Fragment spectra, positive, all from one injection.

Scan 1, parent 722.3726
> 70.0655 = 100.00 [C4H8N+]
> 169.0975 = 32.81 [C8H13N2O2+]
> 141.1028 = 29.49 [C7H13N2O+]
> 86.0966 = 27.51 [C5H12N+]
> 226.1189 = 25.15 [C10H16N3O3+]
> 183.1498 = 18.65 [C10H19N2O+]
> 211.1447 = 18.47 [C11H19N2O2+]
> 309.1561 = 11.32
> 74.0603 = 10.24 [C3H8NO+]
> 98.0602 = 7.18 [C5H8NO+]
> 182.0818 = 6.68 [C9H12NO3+]
> 327.1665 = 6.30
> 283.1281 = 5.55
> 242.1137 = 5.41 [C10H16N3O4+]
> 71.0688 = 4.87
> 185.0926 = 4.50 [C8H13N2O3+]
> 282.1813 = 4.47 [C14H24N3O3+]
> 722.3734 = 4.44 [C33H52N7O11+ (precursor)]
Call: The ion is C33H52N7O11+. Likely class: Polypeptides. Retention 113 s.

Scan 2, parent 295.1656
> 295.1655 = 100.00 [C15H23N2O4+ (precursor)]
> 195.1136 = 34.01 [C10H15N2O2+]
> 136.0763 = 30.00 [C8H10NO+]
> 101.0599 = 10.77 [C5H9O2+]
> 86.0966 = 8.19 [C5H12N+]
> 55.0548 = 7.65 [C4H7+]
> 196.1170 = 4.00
> 133.0765 = 3.76 [C8H9N2+]
> 84.0809 = 3.66 [C5H10N+]
> 83.0493 = 3.39 [C5H7O+]
> 72.0811 = 3.11 [C4H10N+]
> 95.0605 = 2.86 [C5H7N2+]
> 137.0796 = 2.73
> 130.0868 = 2.50 [C6H12NO2+]
> 177.1026 = 2.36 [C10H13N2O+]
> 120.0811 = 2.33 [C8H10N+]
> 119.0495 = 1.79 [C8H7O+]
> 70.0655 = 1.64 [C4H8N+]
Call: The ion is C15H23N2O4+. Retention 101 s.

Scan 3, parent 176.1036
> 70.0655 = 100.00 [C4H8N+]
> 159.0767 = 63.57 [C6H11N2O3+ (NH3 lost)]
> 116.0710 = 58.74 [C5H10NO2+ (CH4N2O lost)]
> 60.0561 = 45.51
> 113.0713 = 44.65 [C5H9N2O+ (CH5NO2 lost)]
> 72.0811 = 35.86 [C4H10N+]
> 140.1076 = 19.85
> 115.0870 = 16.21 [C5H11N2O+ (CH3NO2 lost)]
> 101.0600 = 14.44 [C5H9O2+ (CH5N3O lost)]
> 129.1027 = 13.93
> 130.0981 = 13.45 [C5H12N3O+ (CH2O2 lost)]
> 98.0602 = 12.59 [C5H8NO+ (CH6N2O2 lost)]
> 118.0866 = 12.16 [C5H12NO2+ (CH2N2O lost)]
> 87.0442 = 11.14 [C4H7O2+ (C2H7N3O lost)]
> 158.0926 = 10.55 [C6H12N3O2+ (H2O lost)]
> 114.0553 = 9.86 [C5H8NO2+ (CH6N2O lost)]
> 71.0689 = 9.44
> 112.1124 = 8.73
Call: C6H14N3O3+; most likely C6H13N3O3 as [M+H]+. No structure assigned. Retention 22 s.
Structure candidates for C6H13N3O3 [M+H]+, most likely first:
- Citrulline, NC(=O)NCCCC(N)C(=O)O, p=0.30
- 5-Guanidino-2-hydroxypentanoic acid, N=C(N)NCCCC(O)C(=O)O, p=0.11
- something else, p=0.59

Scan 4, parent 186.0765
> 86.0966 = 100.00 [C5H12N+ (C3O4 lost)]
> 140.0712 = 60.30 [C7H10NO2+ (CH2O2 lost)]
> 168.0659 = 47.75 [C8H10NO3+ (H2O lost)]
> 126.0554 = 44.31 [C6H8NO2+ (C2H4O2 lost)]
> 84.0810 = 28.74 [C5H10N+]
> 84.9599 = 27.37
> 72.0811 = 24.41 [C4H10N+]
> 84.0446 = 22.33 [C4H6NO+]
> 69.0703 = 21.80 [C5H9+]
> 140.1439 = 21.04
> 70.0655 = 19.97 [C4H8N+]
> 128.1075 = 16.17
> 145.1340 = 15.70
> 146.0604 = 14.84
> 186.0767 = 11.52 [C8H12NO4+ (precursor)]
> 146.1180 = 11.35
> 88.0217 = 11.01
> 60.0449 = 10.75 [C2H6NO+]
Call: C8H12NO4+; most likely C8H11NO4 as [M+H]+. No structure assigned. Retention 50 s.

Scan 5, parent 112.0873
> 95.0605 = 100.00 [C5H7N2+ (NH3 lost)]
> 112.0872 = 29.35 [C5H10N3+ (precursor)]
> 83.0606 = 7.15 [C4H7N2+ (CH3N lost)]
> 96.0638 = 5.74
> 68.0499 = 3.23
Call: The ion is C5H10N3+. Likely class: Organonitrogen compounds. Possibly formed in the source. Retention 15 s.

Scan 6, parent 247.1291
> 72.0811 = 100.00 [C4H10N+]
> 86.0966 = 73.24 [C5H12N+]
> 148.0609 = 33.74 [C5H10NO4+ (C5H9NO lost)]
> 189.0251 = 13.11
> 84.0810 = 12.96 [C5H10N+]
> 147.0143 = 9.84
> 247.1290 = 8.75 [C10H19N2O5+ (precursor)]
> 130.0504 = 8.56 [C5H8NO3+]
> 143.0194 = 7.89
> 129.0037 = 7.89
> 87.0999 = 5.99
> 133.0613 = 5.78 [C4H9N2O3+]
> 129.1027 = 5.44 [C6H13N2O+]
> 73.0844 = 5.22
> 84.0446 = 5.15 [C4H6NO+]
> 55.0548 = 5.04 [C4H7+]
> 74.0603 = 5.03 [C3H8NO+]
> 120.0812 = 5.00 [C8H10N+]
Call: C10H19N2O5+; most likely C10H18N2O5 as [M+H]+. No structure assigned. Likely class: Carboxylic acids and derivatives. Retention 20 s.
Structure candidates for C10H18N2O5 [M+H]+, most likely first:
- Val-Glu, CC(C)C(N)C(=O)NC(CCC(=O)O)C(=O)O, p=0.30
- gamma-glutamylvaline, CC(C)C(NC(=O)CCC(N)C(=O)O)C(=O)O, p=0.04
- something else, p=0.66

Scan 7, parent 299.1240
> 222.0765 = 100.00 [C11H12NO4+ (C2H7NO2 lost)]
> 264.0870 = 79.49 [C13H14NO5+ (H2O + NH3 lost)]
> 194.0821 = 58.54 [C10H12NO3+]
> 86.0966 = 56.10 [C5H12N+]
> 70.0655 = 50.73 [C4H8N+]
> 221.0925 = 42.16 [C11H13N2O3+ (C2H6O3 lost)]
> 246.0764 = 41.82 [C13H12NO4+ (2 H2O + NH3 lost)]
> 187.1084 = 37.99 [C8H15N2O3+]
> 178.0868 = 34.94 [C10H12NO2+]
> 239.1030 = 29.05 [C11H15N2O4+ (C2H4O2 lost)]
> 236.0921 = 26.22 [C12H14NO4+ (CH5NO2 lost)]
> 84.0810 = 25.10 [C5H10N+]
> 116.0710 = 24.18 [C5H10NO2+]
> 72.0812 = 23.21 [C4H10N+]
> 87.0442 = 19.49 [C4H7O2+]
> 110.0716 = 14.47
> 265.0906 = 12.74
> 223.0799 = 12.34
Call: Tentative composition C13H19N2O6+. Retention 51 s.
Structure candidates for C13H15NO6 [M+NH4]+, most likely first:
- O=C(O)CCc1cc(O)c2n(c1=O)C(C(=O)O)CCC2, p=0.16
- something else, p=0.84

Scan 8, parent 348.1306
> 348.1305 = 100.00 [C15H18N5O5+ (precursor)]
> 330.1198 = 56.20 [C15H16N5O4+ (H2O lost)]
> 86.0966 = 50.15 [C5H12N+]
> 132.0449 = 31.57 [C8H6NO+]
> 70.0655 = 25.37 [C4H8N+]
> 72.0811 = 22.08 [C4H10N+]
> 244.1083 = 17.69 [C13H14N3O2+]
> 173.1289 = 13.42
> 84.0810 = 13.37 [C5H10N+]
> 120.0812 = 13.00 [C8H10N+]
> 331.1245 = 12.49
> 110.0716 = 11.99 [C5H8N3+]
> 136.0763 = 7.28 [C8H10NO+]
> 129.1027 = 6.72 [C6H13N2O+]
> 130.0868 = 5.82 [C6H12NO2+]
> 116.0709 = 5.64 [C5H10NO2+]
> 74.0604 = 4.57 [C3H8NO+]
> 84.0446 = 4.54 [C4H6NO+]
Call: The ion is best explained as C15H18N5O5+. Retention 109 s.

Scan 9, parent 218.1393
> 86.0966 = 100.00 [C5H12N+]
> 120.0812 = 66.60 [C8H10N+ (C2H10O4 lost)]
> 172.1336 = 52.64 [C9H18NO2+ (CH2O2 lost)]
> 154.1230 = 50.39 [C9H16NO+ (CH2O2 + H2O lost)]
> 72.0812 = 23.34 [C4H10N+]
> 175.1195 = 12.29
> 172.9528 = 12.05
> 84.0810 = 11.69 [C5H10N+]
> 87.1000 = 9.71
> 70.0655 = 8.91 [C4H8N+]
> 109.1015 = 8.83 [C8H13+]
> 137.0967 = 8.50 [C9H13O+ (CH7NO3 lost)]
> 165.0915 = 7.75 [C10H13O2+ (2 H2O + NH3 lost)]
> 165.0551 = 7.73
> 200.1291 = 7.33 [C10H18NO3+ (H2O lost)]
> 69.0703 = 6.79 [C5H9+]
> 218.1392 = 6.42 [C10H20NO4+ (precursor)]
> 154.9420 = 5.41
Call: The ion is C10H20NO4+. Likely class: Carboxylic acids and derivatives. Retention 74 s.

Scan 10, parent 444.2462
> 70.0655 = 100.00 [C4H8N+]
> 212.1036 = 45.83 [C9H14N3O3+]
> 72.0811 = 44.04 [C4H10N+]
> 86.0966 = 40.11 [C5H12N+]
> 167.0819 = 17.88 [C8H11N2O2+]
> 247.1292 = 12.84 [C10H19N2O5+]
> 171.1495 = 12.70 [C9H19N2O+]
> 313.1511 = 11.57 [C13H21N4O5+]
> 199.1449 = 10.99 [C10H19N2O2+]
> 84.0810 = 9.53 [C5H10N+]
> 184.1088 = 9.17 [C8H14N3O2+]
> 74.0604 = 8.96 [C3H8NO+]
> 147.1133 = 8.76 [C6H15N2O2+]
> 215.1395 = 8.62 [C10H19N2O3+]
> 444.2459 = 8.54 [C19H34N5O7+ (precursor)]
> 216.0983 = 7.98 [C8H14N3O4+]
> 148.0609 = 7.88 [C5H10NO4+]
> 329.1826 = 7.70 [C14H25N4O5+]
Call: C19H34N5O7+; most likely C19H33N5O7 as [M+H]+. No structure assigned. Retention 75 s.

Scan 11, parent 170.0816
> 152.0710 = 100.00 [C8H10NO2+ (H2O lost)]
> 89.0711 = 86.72
> 148.9774 = 84.08
> 170.0815 = 73.05 [C8H12NO3+ (precursor)]
> 128.9512 = 68.95
> 125.0602 = 67.87 [C7H9O2+ (CH3NO lost)]
> 97.0650 = 65.97 [C6H9O+ (C2H3NO2 lost)]
> 124.0762 = 58.40 [C7H10NO+ (CH2O2 lost)]
> 146.9618 = 53.37
> 72.0447 = 52.69 [C3H6NO+ (C5H6O2 lost)]
> 111.0443 = 50.39 [C6H7O2+ (C2H5NO lost)]
> 88.9527 = 47.97
> 130.9670 = 36.35
> 72.0811 = 34.08 [C4H10N+ (C4H2O3 lost)]
> 110.0603 = 29.64 [C6H8NO+ (C2H4O2 lost)]
> 153.0550 = 24.33 [C8H9O3+ (NH3 lost)]
> 148.0190 = 20.73
> 130.0173 = 19.74
Call: The ion is C8H12NO3+. Retention 55 s.

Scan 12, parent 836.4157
> 86.0966 = 100.00 [C5H12N+]
> 129.1027 = 33.57 [C6H13N2O+]
> 70.0655 = 29.13 [C4H8N+]
> 213.0875 = 23.89 [C9H13N2O4+]
> 185.0927 = 19.89 [C8H13N2O3+]
> 136.0763 = 17.99 [C8H10NO+]
> 183.1498 = 17.59 [C10H19N2O+]
> 326.1714 = 11.72 [C15H24N3O5+]
> 196.0612 = 10.69 [C9H10NO4+]
> 84.0810 = 10.10 [C5H10N+]
> 147.1133 = 8.78 [C6H15N2O2+]
> 348.1882 = 8.35 [C13H26N5O6+]
> 226.1189 = 7.37 [C10H16N3O3+]
> 261.1560 = 7.16 [C10H21N4O4+]
> 130.0868 = 6.30 [C6H12NO2+]
> 211.1447 = 6.07 [C11H19N2O2+]
> 87.0554 = 5.31 [C3H7N2O+]
> 308.1609 = 5.17 [C15H22N3O4+]
Call: C37H58N9O13+; most likely C37H57N9O13 as [M+H]+. No structure assigned. Likely class: Polypeptides. Retention 86 s.
Structure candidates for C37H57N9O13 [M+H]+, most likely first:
- CCC(C)C(NC(=O)C1CCCN1C(=O)C(N)CC(=O)O)C(=O)NC(Cc1ccc(O)cc1)C(=O)NC(CO)C(=O)NC(CC(N)=O)C(=O)NC(CCCCN)C(=O)O (in silico), p=0.10
- something else, p=0.90

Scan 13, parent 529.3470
> 86.0966 = 100.00 [C5H12N+]
> 529.3478 = 80.62 [C23H45N8O6+ (precursor)]
> 70.0655 = 39.55 [C4H8N+]
> 175.1195 = 39.45 [C6H15N4O2+]
> 116.0710 = 36.13 [C5H10NO2+]
> 101.0712 = 33.20 [C4H9N2O+]
> 84.0446 = 21.25 [C4H6NO+]
> 199.1814 = 18.77 [C11H23N2O+]
> 72.0812 = 13.88 [C4H10N+]
> 229.1550 = 13.50 [C11H21N2O3+]
> 286.1519 = 9.52 [C11H20N5O4+]
> 112.0872 = 8.82 [C5H10N3+]
> 84.0810 = 8.52 [C5H10N+]
> 158.0926 = 8.46 [C6H12N3O2+]
> 154.0615 = 8.36 [C6H8N3O2+]
> 129.1026 = 8.34 [C6H13N2O+]
> 268.1406 = 7.84 [C11H18N5O3+]
> 242.1500 = 6.56 [C11H20N3O3+]
Call: The ion is C23H45N8O6+. Likely class: Polypeptides. Retention 44 s.

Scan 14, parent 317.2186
> 137.0463 = 100.00 [C5H5N4O+]
> 143.1183 = 48.12 [C7H15N2O+]
> 147.1132 = 46.31 [C6H15N2O2+]
> 130.0868 = 38.55 [C6H12NO2+]
> 86.0966 = 37.04 [C5H12N+]
> 84.0810 = 35.94 [C5H10N+]
> 182.0818 = 34.86
> 165.0549 = 31.74 [C9H9O3+]
> 129.1027 = 29.13 [C6H13N2O+]
> 317.2187 = 28.56 [C14H29N4O4+ (precursor)]
> 136.0763 = 28.20 [C8H10NO+]
> 110.0716 = 16.15 [C5H8N3+]
> 204.1348 = 11.33 [C8H18N3O3+]
> 72.0811 = 9.77 [C4H10N+]
> 171.1131 = 7.75 [C8H15N2O2+]
> 70.0655 = 6.95 [C4H8N+]
> 114.0665 = 5.67 [C4H8N3O+]
> 123.0444 = 4.87 [C7H7O2+]
Call: C14H29N4O4+; most likely C14H28N4O4 as [M+H]+. No structure assigned. Likely class: Polypeptides. Retention 21 s.
Structure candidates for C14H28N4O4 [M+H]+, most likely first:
- glycylisoleucyllysine, CCC(C)C(NC(=O)CN)C(=O)NC(CCCCN)C(=O)O, p=0.06
- leucylglycyllysine, CC(C)CC(N)C(=O)NCC(=O)NC(CCCCN)C(=O)O, p=0.03
- isoleucylglycyllysine, CCC(C)C(N)C(=O)NCC(=O)NC(CCCCN)C(=O)O, p=0.03
- something else, p=0.88

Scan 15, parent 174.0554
> 146.0605 = 100.00 [C9H8NO+ (CO lost)]
> 147.0638 = 10.52
> 86.0966 = 10.05
> 132.0449 = 3.96
Call: C10H8NO2+; most likely C10H7NO2 as [M+H]+. No structure assigned. Retention 123 s.
Structure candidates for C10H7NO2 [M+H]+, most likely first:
- 2-quinolinecarboxylic acid, O=C(O)c1ccc2ccccc2n1, p=0.34
- something else, p=0.66

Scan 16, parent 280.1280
> 120.0812 = 100.00 [C8H10N+]
> 166.0867 = 59.03 [C9H12NO2+]
> 86.0966 = 54.00 [C5H12N+]
> 72.0812 = 41.53 [C4H10N+]
> 84.0810 = 26.25 [C5H10N+]
> 116.0710 = 14.23 [C5H10NO2+]
> 70.0655 = 13.94 [C4H8N+]
> 129.1027 = 13.70 [C6H13N2O+]
> 147.1133 = 12.55
> 87.0555 = 11.81 [C3H7N2O+]
> 180.1024 = 11.55 [C10H14NO2+]
> 235.1081 = 11.49 [C12H15N2O3+ (CH3NO lost)]
> 130.0868 = 11.12 [C6H12NO2+]
> 115.0505 = 8.87 [C4H7N2O2+]
> 88.0395 = 7.07 [C3H6NO2+]
> 121.0846 = 7.05
> 84.0446 = 6.94 [C4H6NO+]
> 223.1081 = 6.45 [C11H15N2O3+ (C2H3NO lost)]
Call: C13H18N3O4+; most likely C13H17N3O4 as [M+H]+. No structure assigned. Likely class: Carboxylic acids and derivatives. Retention 70 s.
Structure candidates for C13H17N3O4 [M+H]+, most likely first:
- Gly-Gly-Phe, NCC(=O)NCC(=O)NC(Cc1ccccc1)C(=O)O, p=0.24
- something else, p=0.76

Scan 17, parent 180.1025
> 120.0811 = 100.00 [C8H10N+ (C2H4O2 lost)]
> 108.0446 = 23.95 [C6H6NO+ (C4H8O lost)]
> 152.0709 = 11.78 [C8H10NO2+ (C2H4 lost)]
> 134.0605 = 9.74 [C8H8NO+ (C2H6O lost)]
> 121.0844 = 9.30
> 121.0651 = 4.91 [C8H9O+ (C2H5NO lost)]
> 106.0654 = 4.90 [C7H8N+ (C3H6O2 lost)]
> 56.9653 = 4.47
> 180.1023 = 3.97 [C10H14NO2+ (precursor)]
> 111.9686 = 3.11
Call: C10H14NO2+; most likely C10H13NO2 as [M+H]+. No structure assigned. Retention 85 s.
Structure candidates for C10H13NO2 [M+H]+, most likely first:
- N-[4-(2-hydroxyethyl)phenyl]acetamide, CC(=O)Nc1ccc(CCO)cc1, p=0.06
- Methyl l-phenylalaninate, COC(=O)C(N)Cc1ccccc1, p=0.04
- something else, p=0.90

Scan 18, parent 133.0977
> 70.0655 = 100.00 [C4H8N+ (CH5NO2 lost)]
> 74.0240 = 55.96 [C2H4NO2+ (C3H9N lost)]
> 116.0710 = 46.39 [C5H10NO2+ (NH3 lost)]
> 88.0395 = 35.55 [C3H6NO2+ (C2H7N lost)]
> 102.0916 = 35.47
> 86.0966 = 12.93
> 115.0870 = 8.74 [C5H11N2O+ (H2O lost)]
> 87.0265 = 7.88
> 71.0294 = 7.67
> 98.0602 = 7.14 [C5H8NO+ (H2O + NH3 lost)]
> 58.0656 = 6.74 [C3H8N+ (C2H5NO2 lost)]
> 59.0734 = 6.43
> 116.0346 = 5.54
> 71.0688 = 4.52
> 61.0111 = 4.03
> 74.0604 = 3.95
> 88.0759 = 3.72
> 87.1000 = 3.46
Call: Formula only (level 4): C5H12N2O2, [M+H]+. Retention 16 s.

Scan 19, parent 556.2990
> 213.1238 = 100.00 [C10H17N2O3+]
> 70.0655 = 44.02 [C4H8N+]
> 72.0811 = 25.54 [C4H10N+]
> 116.0709 = 16.31 [C5H10NO2+]
> 227.1028 = 13.44 [C10H15N2O4+]
> 209.0926 = 12.61 [C10H13N2O3+]
> 74.0603 = 11.88 [C3H8NO+]
> 230.1137 = 11.45 [C9H16N3O4+]
> 214.1274 = 10.74
> 200.1401 = 7.10 [C9H18N3O2+]
> 86.0965 = 5.33 [C5H12N+]
> 326.1712 = 5.10 [C15H24N3O5+]
> 228.1344 = 3.88
Call: C25H42N5O9+; most likely C25H41N5O9 as [M+H]+. No structure assigned. Likely class: Polypeptides. Retention 107 s.
Structure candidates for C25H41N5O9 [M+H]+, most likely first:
- CC(=O)NC(C(=O)NC(C(=O)NC(C(=O)N1CCCC1C(=O)N1CCCC1C(=O)O)C(C)C)C(C)O)C(C)O (in silico), p=0.20
- something else, p=0.80

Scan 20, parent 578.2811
> 578.2804 = 100.00 [C25H41N5NaO9+ (precursor)]
> 86.0966 = 20.81 [C5H12N+]
> 70.0655 = 19.26 [C4H8N+]
> 338.1690 = 18.23
> 481.2271 = 17.22 [C20H34N4NaO8+ (C5H7NO lost)]
> 138.0531 = 14.82 [C5H9NNaO2+]
> 294.1428 = 13.88 [C12H21N3NaO4+]
> 334.1742 = 10.72
> 267.0955 = 10.19 [C10H16N2NaO5+]
> 239.1005 = 10.05 [C9H16N2NaO4+]
> 237.1212 = 8.92 [C10H18N2NaO3+]
> 235.1057 = 8.70 [C10H16N2NaO3+]
> 72.0811 = 8.69 [C4H10N+]
> 437.2010 = 8.67 [C18H30N4NaO7+]
> 120.0812 = 8.47 [C8H10N+]
> 84.0810 = 7.73 [C5H10N+]
> 534.2558 = 7.42
> 129.1027 = 6.59 [C6H13N2O+]
Call: C25H41N5NaO9+; most likely C25H41N5O9 as [M+Na]+. No structure assigned. Retention 107 s.

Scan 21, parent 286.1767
> 116.0710 = 100.00 [C5H10NO2+]
> 143.1184 = 69.92 [C7H15N2O+]
> 86.0966 = 54.93 [C5H12N+]
> 70.0655 = 21.79 [C4H8N+]
> 286.1765 = 18.05 [C13H24N3O4+ (precursor)]
> 72.0811 = 12.04 [C4H10N+]
> 171.1131 = 11.50
> 129.1027 = 10.61 [C6H13N2O+]
> 84.0810 = 7.21 [C5H10N+]
> 128.1074 = 6.32
> 112.0760 = 6.17 [C6H10NO+]
> 117.0742 = 5.06
> 75.0556 = 4.79
> 120.0812 = 4.58 [C8H10N+]
> 157.1338 = 3.95
> 147.1133 = 3.89 [C6H15N2O2+]
> 130.0868 = 3.74 [C6H12NO2+]
> 268.1660 = 3.46
Call: Level 3: related to the [M+H]+ ion of Leucylproline, CC(C)CC(N)C(=O)N1CCCC1C(=O)O, with +C2H3NO (+57.0215 Da). Likely C13H23N3O4, observed as [M+H]+. Treat the relationship as a lead only. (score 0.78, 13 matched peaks). Retention 98 s.

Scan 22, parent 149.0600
> 103.0545 = 100.00 [C8H7+ (CH2O2 lost)]
> 107.0494 = 50.83 [C7H7O+ (C2H2O lost)]
> 79.0545 = 40.80 [C6H7+ (C3H2O2 lost)]
> 104.0531 = 24.76
> 56.0500 = 23.67
> 84.0446 = 23.55
> 93.0700 = 21.20 [C7H9+ (C2O2 lost)]
> 133.0323 = 18.35
> 102.0552 = 13.45
> 121.0652 = 13.16 [C8H9O+ (CO lost)]
> 128.0197 = 11.56
> 131.0497 = 11.22 [C9H7O+ (H2O lost)]
> 104.0577 = 9.05
> 149.0600 = 8.66 [C9H9O2+ (precursor)]
> 61.0111 = 6.61
> 100.0245 = 5.27
> 130.0504 = 4.81
> 91.0544 = 4.17 [C7H7+ (C2H2O2 lost)]
Call: C9H9O2+; most likely C9H8O2 as [M+H]+. No structure assigned. Retention 32 s.

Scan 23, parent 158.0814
> 100.0758 = 100.00 [C5H10NO+ (C2H2O2 lost)]
> 112.0760 = 69.29 [C6H10NO+ (CH2O2 lost)]
> 158.0814 = 60.40 [C7H12NO3+ (precursor)]
> 140.0712 = 50.98 [C7H10NO2+ (H2O lost)]
> 70.0655 = 44.14 [C4H8N+ (C3H4O3 lost)]
> 142.1231 = 26.78
> 98.0602 = 25.73 [C5H8NO+ (C2H4O2 lost)]
> 113.9640 = 24.83
> 72.0811 = 16.85 [C4H10N+ (C3H2O3 lost)]
> 112.1123 = 16.58
> 86.0966 = 15.11 [C5H12N+ (C2O3 lost)]
> 72.9374 = 13.77
> 84.0446 = 12.32 [C4H6NO+ (C3H6O2 lost)]
> 116.0709 = 12.29 [C5H10NO2+ (C2H2O lost)]
> 131.9748 = 11.00
> 57.0340 = 9.13 [C3H5O+]
> 90.9478 = 8.75
> 84.0809 = 6.43 [C5H10N+ (C2H2O3 lost)]
Call: C7H12NO3+; most likely C7H11NO3 as [M+H]+. No structure assigned. Retention 37 s.
Structure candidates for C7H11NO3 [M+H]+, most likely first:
- N-acetylproline, CC(=O)N1CCCC1C(=O)O, p=0.19
- something else, p=0.81

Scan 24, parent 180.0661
> 120.0812 = 100.00
> 108.0446 = 70.26 [C6H6NO+ (C3H4O2 lost)]
> 152.0710 = 34.33 [C8H10NO2+ (CO lost)]
> 134.0605 = 28.64 [C8H8NO+ (CH2O2 lost)]
> 106.0654 = 14.22 [C7H8N+ (C2H2O3 lost)]
> 56.9653 = 13.71
> 111.9686 = 10.72
> 121.0845 = 9.06
> 180.0661 = 6.95 [C9H10NO3+ (precursor)]
> 97.9915 = 6.82
> 84.0810 = 5.41
> 121.0652 = 5.25 [C8H9O+ (CHNO2 lost)]
> 70.9422 = 4.96
> 109.0481 = 4.70
> 136.0763 = 4.52 [C8H10NO+ (CO2 lost)]
> 129.9795 = 4.13
> 80.0497 = 4.09 [C5H6N+]
> 116.0022 = 4.03
Call: The ion is C9H10NO3+. Retention 83 s.
Structure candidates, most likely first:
- 2-[2-formyl-5-(hydroxymethyl)pyrrol-1-yl]propanoic acid, CC(C(=O)O)n1c(C=O)ccc1CO as [M+H-H2O]+ (in silico), p=0.12
- CC1C(=O)OCc2ccc(C=O)n21 as [M+H]+, p=0.08
- something else, p=0.80

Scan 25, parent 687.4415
> 86.0966 = 100.00 [C5H12N+]
> 242.1502 = 19.73 [C11H20N3O3+]
> 72.0811 = 17.61 [C4H10N+]
> 147.1133 = 17.24 [C6H15N2O2+]
> 129.1027 = 13.43 [C6H13N2O+]
> 130.0868 = 10.39 [C6H12NO2+]
> 173.1289 = 9.81 [C8H17N2O2+]
> 687.4408 = 7.87 [C31H59N8O9+ (precursor)]
> 84.0810 = 7.59 [C5H10N+]
> 201.1241 = 7.00 [C9H17N2O3+]
> 70.0655 = 6.98 [C4H8N+]
> 347.2292 = 6.71 [C15H31N4O5+]
> 183.1135 = 6.54 [C9H15N2O2+]
> 87.0999 = 5.35
> 311.1717 = 4.71
> 185.1654 = 4.65 [C10H21N2O+]
> 246.1815 = 4.61 [C11H24N3O3+]
> 197.1293 = 4.61 [C10H17N2O2+]
Call: C31H59N8O9+; most likely C31H58N8O9 as [M+H]+. No structure assigned. Likely class: Carboxylic acids and derivatives. Retention 107 s.
Structure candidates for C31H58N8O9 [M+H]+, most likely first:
- CCC(C)C(N)C(=O)NC(CCC(N)=O)C(=O)NC(C(=O)NC(C(=O)NC(C(=O)NC(CCCCN)C(=O)O)C(C)C)C(C)O)C(C)C (in silico), p=0.10
- something else, p=0.90

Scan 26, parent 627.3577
> 70.0655 = 100.00 [C4H8N+]
> 627.3582 = 57.42 [C26H47N10O8+ (precursor)]
> 175.1194 = 48.19 [C6H15N4O2+]
> 101.0712 = 46.02 [C4H9N2O+]
> 226.1188 = 24.79 [C10H16N3O3+]
> 84.0446 = 23.66 [C4H6NO+]
> 158.0926 = 23.34 [C6H12N3O2+]
> 115.0869 = 18.62 [C5H11N2O+]
> 195.0772 = 15.80 [C9H11N2O3+]
> 323.1354 = 14.59 [C14H19N4O5+]
> 306.1089 = 12.94 [C14H16N3O5+]
> 116.0709 = 12.77 [C5H10NO2+]
> 86.0966 = 11.80 [C5H12N+]
> 212.1035 = 11.77 [C9H14N3O3+]
> 112.0872 = 11.32 [C5H10N3+]
> 340.1620 = 11.30 [C14H22N5O5+]
> 184.1087 = 9.16 [C8H14N3O2+]
> 281.1246 = 8.54
Call: C26H47N10O8+; most likely C26H46N10O8 as [M+H]+. No structure assigned. Likely class: Polypeptides. Retention 37 s.

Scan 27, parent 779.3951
> 120.0812 = 100.00 [C8H10N+]
> 249.1238 = 65.92 [C13H17N2O3+]
> 277.1187 = 53.96 [C14H17N2O4+]
> 129.1027 = 51.86 [C6H13N2O+]
> 261.1561 = 33.98 [C10H21N4O4+]
> 86.0966 = 31.52 [C5H12N+]
> 84.0810 = 23.32 [C5H10N+]
> 226.1190 = 20.50 [C10H16N3O3+]
> 406.1614 = 17.35
> 102.0552 = 16.47 [C4H8NO2+]
> 197.1293 = 16.17 [C10H17N2O2+]
> 147.1133 = 14.32 [C6H15N2O2+]
> 209.0927 = 14.25 [C10H13N2O3+]
> 244.1295 = 13.96 [C10H18N3O4+]
> 186.0921 = 12.61 [C12H12NO+]
> 130.0868 = 11.96 [C6H12NO2+]
> 215.1395 = 11.01 [C10H19N2O3+]
> 259.0930 = 8.34 [C10H15N2O6+]
Call: The ion is C35H55N8O12+. Likely class: Carboxylic acids and derivatives. Retention 98 s.

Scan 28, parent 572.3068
> 101.0712 = 100.00 [C4H9N2O+]
> 70.0655 = 38.79 [C4H8N+]
> 84.0446 = 32.67 [C4H6NO+]
> 147.0770 = 26.37 [C5H11N2O3+]
> 157.0974 = 17.81 [C7H13N2O2+]
> 130.0505 = 14.37 [C5H8NO3+]
> 226.1189 = 12.87 [C10H16N3O3+]
> 86.0966 = 11.72 [C5H12N+]
> 313.1510 = 11.22
> 185.0928 = 9.03 [C8H13N2O3+]
> 197.1293 = 7.43 [C10H17N2O2+]
> 129.0663 = 6.85 [C5H9N2O2+]
> 426.2352 = 6.66 [C19H32N5O6+]
> 115.0870 = 5.93 [C5H11N2O+]
> 214.1556 = 5.19 [C10H20N3O2+]
> 260.1608 = 5.08 [C11H22N3O4+]
> 196.1453 = 5.06 [C10H18N3O+]
> 572.3043 = 4.59 [C24H42N7O9+ (precursor)]
Call: C24H42N7O9+; most likely C24H41N7O9 as [M+H]+. No structure assigned. Likely class: Polypeptides. Retention 59 s.

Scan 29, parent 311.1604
> 311.1606 = 100.00 [C15H23N2O5+ (precursor)]
> 84.0810 = 29.91 [C5H10N+]
> 140.0712 = 25.46 [C7H10NO2+]
> 86.0966 = 16.08 [C5H12N+]
> 130.0868 = 15.54 [C6H12NO2+]
> 104.0530 = 12.36
> 70.0655 = 12.01 [C4H8N+]
> 126.0918 = 6.35 [C7H12NO+]
> 169.1339 = 6.24 [C9H17N2O+]
> 269.1498 = 5.73 [C13H21N2O4+ (C2H2O lost)]
> 56.0500 = 5.30 [C3H6N+]
> 136.0763 = 5.05 [C8H10NO+]
> 213.1239 = 4.63 [C10H17N2O3+ (C5H6O2 lost)]
> 116.0710 = 4.06 [C5H10NO2+]
> 154.0866 = 3.89 [C8H12NO2+]
> 72.0811 = 3.79 [C4H10N+]
> 197.1292 = 3.78 [C10H17N2O2+]
> 60.0449 = 3.63 [C2H6NO+]
Call: Tentative composition C15H23N2O5+. Retention 58 s.

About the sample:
Sample origin: Mus musculus
Instrument: Q-Exactive
Material: feces
Genotype: Apoe knockout
Study: ApoEKO IHC mousegut
Accession: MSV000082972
